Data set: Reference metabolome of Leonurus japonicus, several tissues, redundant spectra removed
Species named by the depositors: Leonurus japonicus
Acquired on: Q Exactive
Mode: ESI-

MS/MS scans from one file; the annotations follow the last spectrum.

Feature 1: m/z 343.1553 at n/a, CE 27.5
85.0660  3%, 97.0659  7% C6H9O-, 123.0453  4%, 149.0610  3%, 161.0610  3%, 165.0920  5% C10H13O2-, 178.0635  3%, 179.1081  3%, 183.0817  8% C13H11O-, 186.0687  4%, 193.0871  8% C11H13O3-, 201.0923  6% C13H13O2-, 207.1029  2%, 213.0924  2%, 240.1153  2%, 241.1234  3%, 251.1080  9% C17H15O2-, 255.1392  5% C17H19O2-, 257.1549  5% C17H21O2-, 265.1236  10% C18H17O2-, 266.1310  10%, 267.1031  2%, 269.1186  32% C17H17O3-, 270.1219  4%, 281.1550  14% C19H21O2-, 282.1266  8%, 283.1341  7% C18H19O3-, 284.1420  26% C18H20O3-•, 285.1455  3%, 299.1654  100% C19H23O3-, 300.1689  11%, 310.1212  2%, 313.1088  4% C18H17O5-, 325.1445  4% C20H21O4-, 328.1317  5%, 343.1552  44% precursor
Feature 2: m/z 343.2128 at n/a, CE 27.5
57.0346  3%, 59.0139  35% C2H3O2-, 71.0140  5% C3H3O2-, 71.0504  4%, 72.9934  5% C2HO3-, 83.0505  5% C5H7O-, 85.0298  4% C4H5O2-, 93.0349  2%, 95.0506  4%, 97.0660  2%, 99.9261  2%, 111.0457  6% C6H7O2-, 115.0042  2%, 129.0930  3%, 165.1295  3%, 171.1035  6% C9H15O3-, 183.1402  6% C11H19O2-, 185.1188  5% C10H17O3-, 191.0719  2%, 191.1812  4% C14H23-, 197.1187  2%, 201.1140  2%, 209.1195  3%, 211.1345  2%, 213.1137  2%, 227.1295  8% C12H19O4-, 229.1456  2%, 237.1501  2%, 237.1868  10% C15H25O2-, 265.1831  6%, 283.1929  9% C16H27O4-, 299.1298  2%, 301.2022  100% C16H29O5-, 302.2069  9%, 325.2036  4%, 343.2143  67% precursor
Feature 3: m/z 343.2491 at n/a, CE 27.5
57.0347  1%, 59.0137  1%, 69.0345  1%, 72.0266  1%, 83.0505  1%, 97.0658  1%, 99.0816  6% C6H11O-, 113.0977  1%, 114.0634  1%, 121.1024  6% C9H13-, 125.0971  2% C8H13O-, 127.1132  2% C8H15O-, 137.0971  2% C9H13O-, 139.1130  1%, 155.1081  1%, 165.1286  1%, 171.1028  36% C9H15O3-, 172.1060  2%, 175.1124  1%, 193.1235  12%, 194.1271  1%, 201.1132  1%, 211.1338  2% C12H19O3-, 225.1497  16% C13H21O3-, 227.1281  1%, 243.1604  5% C13H23O4-, 247.0977  1%, 262.1204  1%, 293.2124  4% C18H29O3-, 299.1666  2%, 311.2236  1%, 343.2491  100% precursor
Feature 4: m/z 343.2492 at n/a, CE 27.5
59.0137  2% C2H3O2-, 99.0817  3% C6H11O-, 121.0297  1%, 121.1024  7% C9H13-, 127.1131  1%, 137.0973  2%, 139.1131  3% C9H15O-, 171.1029  47% C9H15O3-, 172.1068  2%, 193.1234  7%, 225.1497  6% C13H21O3-, 243.1601  4% C13H23O4-, 247.0977  4%, 262.1206  2%, 289.1810  6%, 293.2130  2% C18H29O3-, 299.1668  2%, 343.2491  100% precursor
Feature 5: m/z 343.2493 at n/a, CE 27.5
59.0136  3%, 69.9010  2%, 121.1025  12% C9H13-, 125.0975  1%, 127.1129  2%, 137.0972  2%, 139.1128  1%, 171.1028  68% C9H15O3-, 172.1062  4%, 247.0981  1%, 262.1213  2%, 293.2118  1%, 295.2594  1%, 299.1658  1%, 343.2492  100% precursor
Feature 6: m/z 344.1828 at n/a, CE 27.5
58.0298  19% C2H4NO-, 59.0137  3%, 69.0435  7%, 71.0139  3%, 73.0295  2%, 73.0406  3%, 74.0248  14% C2H4NO2-, 75.0087  4%, 85.0295  4%, 87.0564  2%, 88.0405  100% C3H6NO2-, 98.0247  2%, 101.0244  2%, 108.0816  2%, 115.0513  2%, 121.0297  14% C7H5O2-, 128.0353  2%, 129.0670  2%, 129.1038  5% C6H13N2O-, 143.1190  6% C7H15N2O-, 147.0303  3%, 152.0719  12% C8H10NO2-, 153.0560  11% C8H9O3-, 157.1347  11% C8H17N2O-, 165.0403  4%, 197.0456  27% C9H9O5-, 201.1246  12% C9H17N2O3-, 211.1087  9% C10H15N2O3-, 214.1565  21% C10H20N3O2-, 225.1602  3%, 256.1669  2%, 256.2032  2%, 300.1570  92% C13H22N3O5-, 300.1915  8%, 301.1602  7%, 344.1822  8% precursor
Feature 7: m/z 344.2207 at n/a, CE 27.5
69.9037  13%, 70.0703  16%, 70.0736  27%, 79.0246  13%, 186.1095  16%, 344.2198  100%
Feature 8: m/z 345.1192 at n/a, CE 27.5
57.0345  2%, 58.0060  2%, 59.0138  100% C2H3O2-, 71.0139  71% C3H3O2-, 73.0296  2%, 83.0141  3%, 83.0504  3%, 85.0296  13% C4H5O2-, 89.0245  69% C3H5O3-, 93.0347  9% C6H5O-, 95.0139  7% C5H3O2-, 95.0506  3%, 99.0089  17% C4H3O3-, 101.0245  30% C4H5O3-, 107.0505  3%, 113.0246  31% C5H5O3-, 119.0352  26% C4H7O4-, 119.0501  16% C8H7O-, 121.0297  39% C7H5O2-, 122.0379  8%, 123.0452  6% C7H7O2-, 131.0351  2%, 133.0664  2%, 135.0455  5% C8H7O2-, 137.0610  12% C8H9O2-, 139.0403  15% C7H7O3-, 143.0350  4%, 147.0457  3%, 149.0462  2%, 161.0461  7% C6H9O5-, 161.0612  7% C10H9O2-, 165.0558  81% C9H9O3-, 166.0595  4%, 179.0565  9% C6H11O6-, 183.0663  10% C9H11O4-, 207.0668  4% C11H11O4-

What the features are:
1 (343.1553): Composition C20H23O5-; not identified further.
2 (343.2128): Likely formula C18H32O6 ([M-H]-, ion C18H31O6-).
3 (343.2491): Likely formula C19H36O5 ([M-H]-, ion C19H35O5-). Likely class: Fatty Acyls.
Ranked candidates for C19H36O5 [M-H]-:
- 9,13-dihydroxy-12-methoxyoctadec-10-enoic acid, CCCCCC(O)C(C=CC(O)CCCCCCCC(=O)O)OC, p=0.30
- 9,13-dihydroxy-10-methoxyoctadec-11-enoic acid, CCCCCC(O)C=CC(OC)C(O)CCCCCCCC(=O)O, p=0.05
- 12,13-dihydroxy-11-methoxy-9-octadecenoic acid, CCCCCC(O)C(O)C(C=CCCCCCCCC(=O)O)OC, p=0.04
- not listed, p=0.61
4 (343.2492): Likely formula C19H36O5 ([M-H]-, ion C19H35O5-). Likely class: Fatty Acyls.
Ranked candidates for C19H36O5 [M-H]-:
- 9,13-dihydroxy-10-methoxyoctadec-11-enoic acid, CCCCCC(O)C=CC(OC)C(O)CCCCCCCC(=O)O, p=0.30
- 9,12-dihydroxy-13-methoxyoctadec-10-enoic acid, CCCCCC(OC)C(O)C=CC(O)CCCCCCCC(=O)O, p=0.06
- 9,13-dihydroxy-12-methoxyoctadec-10-enoic acid, CCCCCC(O)C(C=CC(O)CCCCCCCC(=O)O)OC, p=0.05
- not listed, p=0.59
5 (343.2493): Likely formula C19H36O5 ([M-H]-, ion C19H35O5-). Likely class: Fatty Acyls.
Ranked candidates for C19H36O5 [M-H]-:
- 9,13-dihydroxy-10-methoxyoctadec-11-enoic acid, CCCCCC(O)C=CC(OC)C(O)CCCCCCCC(=O)O, p=0.30
- 9,12-dihydroxy-13-methoxyoctadec-10-enoic acid, CCCCCC(OC)C(O)C=CC(O)CCCCCCCC(=O)O, p=0.06
- 9,13-dihydroxy-12-methoxyoctadec-10-enoic acid, CCCCCC(O)C(C=CC(O)CCCCCCCC(=O)O)OC, p=0.05
- not listed, p=0.59
6 (344.1828): Likely formula C15H27N3O6 ([M-H]-, ion C15H26N3O6-).
7 (344.2207): No confident match or formula.
8 (345.1192): Composition C15H21O9-; not identified further.
